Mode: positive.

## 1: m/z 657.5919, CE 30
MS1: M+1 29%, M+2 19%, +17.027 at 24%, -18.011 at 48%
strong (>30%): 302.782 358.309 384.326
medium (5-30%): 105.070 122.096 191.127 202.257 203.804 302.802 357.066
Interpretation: Unknown. It comes off at 1309 s.

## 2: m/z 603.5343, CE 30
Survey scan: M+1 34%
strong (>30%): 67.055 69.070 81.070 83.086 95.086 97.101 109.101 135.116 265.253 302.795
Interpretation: Ion formula probably C39H71O4+. It comes off at 1310 s.
Peaks:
67.055 C5H7+
69.070 C5H9+
81.070 C6H9+
83.086 C6H11+
95.086 C7H11+
97.101 C7H13+
109.101 C8H13+
135.116 C10H15+
265.253 C18H33O+

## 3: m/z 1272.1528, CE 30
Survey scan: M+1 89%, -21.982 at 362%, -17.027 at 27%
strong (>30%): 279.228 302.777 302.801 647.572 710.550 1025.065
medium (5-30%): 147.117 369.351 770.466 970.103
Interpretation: No annotation. It comes off at 1312 s.

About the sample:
Instrument: Thermo Q Exactive HF-X Orbitrap
Run details: method: data-dependent MS2, positive mode; run type: pooled QC; chromatography: Reversed phase; Thermo Accucore C30 (150 x 2.1mm,2.6um); material: Hep3B Cells
Data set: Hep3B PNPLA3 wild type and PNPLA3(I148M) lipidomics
